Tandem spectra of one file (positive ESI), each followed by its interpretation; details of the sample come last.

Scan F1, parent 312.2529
128.954|209
177.162|73
179.105|119
183.229|82
253.891|225
259.206|112 (C18H27O+)
267.967|78
271.165|128
277.216|999 (C18H29O2+)
294.243|292 (C18H32NO2+)
295.227|831 (C18H31O3+)
312.257|118
ID: Ion formula C18H34NO3+; adduct and structure open. Estimated probability 1.00. Retention 7.9 min.

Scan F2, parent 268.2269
95.085|117 (C7H11+)
99.080|91 (C6H11O+)
109.101|154 (C8H13+)
113.096|165 (C7H13O+)
121.101|168 (C9H13+)
123.117|77 (C9H15+)
125.096|236 (C8H13O+)
128.954|101
135.117|173 (C10H15+)
136.062|129
153.127|96 (C10H17O+)
167.143|80 (C11H19O+)
205.195|153 (C15H25+)
215.179|132 (C16H23+)
223.206|99 (C15H27O+)
233.190|289 (C16H25O+)
251.200|999 (C16H27O2+)
268.227|261 (precursor)
ID: Ion formula C16H30NO2+; adduct and structure open. Estimated probability 0.99. Retention 9.2 min.

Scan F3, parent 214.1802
95.085|348 (C7H11+)
97.065|61 (C6H9O+)
105.069|43 (C8H9+)
109.101|82 (C8H13+)
121.101|114 (C9H13+)
137.132|58 (C10H17+)
141.000|201
151.148|315 (C11H19+)
158.027|140
159.080|69
161.133|402 (C12H17+)
169.159|143 (C11H21O+)
179.143|215 (C12H19O+)
187.075|117
187.112|101
196.169|97 (C12H22NO+)
197.154|999 (C12H21O2+)
214.180|544 (precursor)
ID: Ion formula C12H24NO2+; adduct and structure open. Estimated probability 0.99. Retention 5.5 min.

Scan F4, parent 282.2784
95.085|82 (C7H11+)
97.101|124 (C7H13+)
100.075|59 (C5H10NO+)
109.101|67 (C8H13+)
111.117|93 (C8H15+)
114.091|94 (C6H12NO+)
121.101|68 (C9H13+)
123.117|48 (C9H15+)
125.096|51 (C8H13O+)
128.107|93 (C7H14NO+)
135.117|114 (C10H15+)
142.123|59 (C8H16NO+)
149.132|98 (C11H17+)
156.138|50 (C9H18NO+)
163.148|82
247.242|335 (C18H31+)
265.253|323 (C18H33O+)
282.279|999 (precursor)
ID: C18H35NO, seen as [M+H]+: FA 18:1 amide. (fatty acid amide). Retention 0.0 min.

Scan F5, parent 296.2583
95.085|372 (C7H11+)
107.085|138 (C8H11+)
109.101|337 (C8H13+)
113.096|142 (C7H13O+)
121.101|228 (C9H13+)
123.117|190 (C9H15+)
127.112|143 (C8H15O+)
133.101|141 (C10H13+)
135.117|340 (C10H15+)
137.132|130 (C10H17+)
149.132|243 (C11H17+)
153.127|271 (C10H17O+)
233.227|313 (C17H29+)
243.211|207 (C18H27+)
261.221|392 (C18H29O+)
279.196|123
279.232|999 (C18H31O2+)
296.258|154 (precursor)
ID: Ion formula C18H34NO2+; adduct and structure open. Estimated probability 0.98. Retention 6.3 min.

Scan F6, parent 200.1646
91.054|53 (C7H7+)
95.085|195 (C7H11+)
106.004|38
107.085|68 (C8H11+)
121.101|61 (C9H13+)
137.132|405 (C10H17+)
147.117|428 (C11H15+)
152.112|32
155.144|131 (C10H19O+)
165.128|222 (C11H17O+)
182.154|203 (C11H20NO+)
183.138|999 (C11H19O2+)
200.164|830 (precursor)
ID: Ion formula C11H22NO2+; adduct and structure open. Estimated probability 0.97. Retention 4.9 min.

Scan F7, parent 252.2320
95.085|130 (C7H11+)
109.101|111 (C8H13+)
114.091|51 (C6H12NO+)
117.070|52 (C9H9+)
121.101|68 (C9H13+)
123.117|99 (C9H15+)
133.101|76 (C10H13+)
135.117|87 (C10H15+)
137.133|104 (C10H17+)
142.123|51 (C8H16NO+)
147.117|76
151.148|94 (C11H19+)
161.132|61
193.195|82 (C14H25+)
217.195|594 (C16H25+)
220.112|146
235.206|675 (C16H27O+)
252.232|999 (precursor)
ID: Ion formula C16H30NO+; adduct and structure open. Class: Fatty Acyls. Estimated probability 0.98. Retention 9.4 min.

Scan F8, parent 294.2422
127.112|39
133.101|30
147.117|22
151.112|42 (C10H15O+)
165.128|63 (C11H17O+)
168.138|58 (C10H18NO+)
170.118|23
179.143|127 (C12H19O+)
182.154|34
209.129|25
210.132|39
231.211|22
241.195|30
249.221|28
259.206|92 (C18H27O+)
276.232|34
277.216|999 (C18H29O2+)
294.242|613 (precursor)
ID: Ion formula C18H32NO2+; adduct and structure open. Estimated probability 1.00. Retention 7.7 min.

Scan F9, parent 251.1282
149.060|614 (C9H9O2+)
158.839|58
205.122|999 (C13H17O2+)
233.117|585 (C14H17O3+)
ID: C14H19O4+; most likely C14H18O4 as [M+H]+. No structure assigned. Class: Organooxygen compounds. Estimated probability 1.00. Retention 3.4 min.
Ranked candidates for C14H18O4 [M+H]+: 5-(4-ethoxyphenyl)-3-methyl-5-oxopentanoic acid, CCOc1ccc(C(=O)CC(C)CC(=O)O)cc1, p=0.22; 6-(4-ethoxyphenyl)-6-oxohexanoic acid, CCOc1ccc(C(=O)CCCCC(=O)O)cc1, p=0.17; none of these, p=0.61

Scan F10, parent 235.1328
95.049|56 (C6H7O+)
113.060|999 (C6H9O2+)
128.953|141
133.101|11
135.080|46 (C9H11O+)
149.060|56 (C9H9O2+)
161.096|40
165.091|17
167.070|33
175.112|48 (C12H15O+)
177.092|11
179.106|98 (C11H15O2+)
189.091|18
189.127|47 (C13H17O+)
193.020|16
217.123|52 (C14H17O2+)
217.157|18
235.134|127 (precursor)
ID: Ion formula C14H19O3+; adduct and structure open. Estimated probability 0.99. Retention 6.8 min.

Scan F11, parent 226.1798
93.069|21
95.085|62 (C7H11+)
97.101|41 (C7H13+)
107.085|51 (C8H11+)
111.080|31 (C7H11O+)
114.091|29 (C6H12NO+)
121.101|54 (C9H13+)
124.112|32 (C8H14N+)
138.128|23 (C9H16N+)
163.148|298 (C12H19+)
173.133|74 (C13H17+)
180.175|486 (C12H22N+)
181.159|156 (C12H21O+)
190.159|30 (C13H20N+)
198.185|210 (C12H24NO+)
208.170|565 (C13H22NO+)
209.153|67 (C13H21O2+)
226.180|999 (precursor)
ID: Ion formula C13H24NO2+; adduct and structure open. Estimated probability 0.99. Retention 3.1 min.

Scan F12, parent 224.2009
95.085|103 (C7H11+)
105.034|41
109.101|131 (C8H13+)
123.117|115 (C9H15+)
128.107|45 (C7H14NO+)
133.101|77
147.117|57 (C11H15+)
149.133|44 (C11H17+)
150.063|35
163.148|43 (C12H19+)
165.054|77
165.164|131 (C12H21+)
166.957|81
184.889|59
189.164|503 (C14H21+)
206.127|54
207.174|543 (C14H23O+)
224.201|999 (precursor)
ID: Ion formula C14H26NO+; adduct and structure open. Estimated probability 0.99. Retention 6.2 min.

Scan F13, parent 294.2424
107.085|42 (C8H11+)
109.101|36
121.101|58 (C9H13+)
125.096|66 (C8H13O+)
135.117|58 (C10H15+)
137.096|42 (C9H13O+)
147.116|46 (C11H15+)
149.133|48 (C11H17+)
151.112|71 (C10H15O+)
161.133|49 (C12H17+)
165.127|79 (C11H17O+)
179.143|56 (C12H19O+)
221.153|37
241.195|52 (C18H25+)
249.221|56 (C17H29O+)
259.206|69 (C18H27O+)
277.216|999 (C18H29O2+)
294.243|298 (precursor)
ID: Ion formula C18H32NO2+; adduct and structure open. Estimated probability 1.00. Retention 6.7 min.

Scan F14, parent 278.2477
95.085|203 (C7H11+)
109.101|200 (C8H13+)
121.101|118 (C9H13+)
123.117|162 (C9H15+)
133.101|64 (C10H13+)
135.117|134 (C10H15+)
137.133|127 (C10H17+)
147.117|67 (C11H15+)
149.132|153 (C11H17+)
161.133|72 (C12H17+)
163.148|178 (C12H19+)
173.132|103
177.164|104 (C13H21+)
187.148|80
222.121|89
243.211|492 (C18H27+)
261.221|999 (C18H29O+)
278.248|899 (precursor)
ID: Ion formula C18H32NO+; adduct and structure open. Estimated probability 0.98. Retention 10.0 min.

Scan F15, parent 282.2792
95.085|75 (C7H11+)
97.101|128 (C7H13+)
100.075|55 (C5H10NO+)
109.101|69 (C8H13+)
111.117|91 (C8H15+)
114.091|103 (C6H12NO+)
121.101|67 (C9H13+)
123.117|51 (C9H15+)
128.107|76 (C7H14NO+)
135.117|108 (C10H15+)
139.112|46 (C9H15O+)
142.123|62 (C8H16NO+)
149.132|103 (C11H17+)
156.138|51 (C9H18NO+)
163.148|67
247.242|355 (C18H31+)
265.253|314 (C18H33O+)
282.279|999 (precursor)
ID: C18H35NO, seen as [M+H]+: FA 18:1 amide. Compound class: fatty acid amide. Retention 1.1 min.

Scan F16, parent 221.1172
99.044|999 (C5H7O2+)
119.086|10
123.080|10
133.065|29
135.080|19
142.996|27
147.080|62 (C10H11O+)
149.060|22
161.096|34
161.133|13
163.112|22
175.075|41 (C11H11O2+)
175.112|102 (C12H15O+)
179.107|18
203.107|96 (C13H15O2+)
203.144|12
221.117|146 (precursor)
ID: Ion formula C13H17O3+; adduct and structure open. Estimated probability 1.00. Retention 6.0 min.

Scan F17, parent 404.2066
91.054|999 (C7H7+)
97.065|24
99.044|40 (C5H7O2+)
105.033|103 (C7H5O+)
107.049|171 (C7H7O+)
111.044|60 (C6H7O2+)
114.887|21
127.038|80 (C6H7O3+)
129.055|248 (C6H9O3+)
135.983|23
147.065|561 (C6H11O4+)
181.027|33
251.090|47
253.106|138 (C13H17O5+)
359.148|80 (C20H23O6+)
387.759|25
404.206|45 (precursor)
ID: Ion formula C22H30NO6+; adduct and structure open. Estimated probability 0.94. Retention 5.9 min.

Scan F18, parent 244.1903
123.080|103 (C8H11O+)
138.842|77
153.105|80
156.813|75
180.176|115
181.065|285
182.073|488
189.832|79
195.778|80
208.170|332 (C13H22NO+)
217.040|139
217.863|91
220.903|87
226.124|80
226.180|999 (C13H24NO2+)
227.128|176
227.183|106
231.082|86
ID: Ion formula C13H26NO3+; adduct and structure open. Estimated probability 0.95. Retention 3.2 min.

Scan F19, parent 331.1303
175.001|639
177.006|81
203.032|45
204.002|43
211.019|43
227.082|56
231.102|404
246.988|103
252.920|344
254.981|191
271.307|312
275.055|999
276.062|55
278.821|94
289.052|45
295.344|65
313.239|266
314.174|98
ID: Unknown. Retention 9.4 min.

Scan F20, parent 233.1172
95.049|63 (C6H7O+)
107.049|35
111.044|465 (C6H7O2+)
123.080|65 (C8H11O+)
135.081|136 (C9H11O+)
149.060|193 (C9H9O2+)
159.081|121 (C11H11O+)
163.076|37
175.076|42 (C11H11O2+)
177.091|54 (C11H13O2+)
187.075|40
187.112|999 (C13H15O+)
191.107|114 (C12H15O2+)
205.086|31
205.122|306 (C13H17O2+)
215.107|529 (C14H15O2+)
215.144|49
233.117|802 (precursor)
ID: C14H17O3+; most likely C14H16O3 as [M+H]+. No structure assigned. Estimated probability 0.70. Retention 5.5 min.

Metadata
Species: Homo sapiens
Acquired on: LTQ Orbitrap Velos
Preparation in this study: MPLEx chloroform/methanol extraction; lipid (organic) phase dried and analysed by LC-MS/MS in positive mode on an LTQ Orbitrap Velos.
Sample metadata: time: 3 hours; material: Calu-3 2B4 cells; method: lipidomics, positive mode; treatment: MERS-CoV expressing RFP infection
Study: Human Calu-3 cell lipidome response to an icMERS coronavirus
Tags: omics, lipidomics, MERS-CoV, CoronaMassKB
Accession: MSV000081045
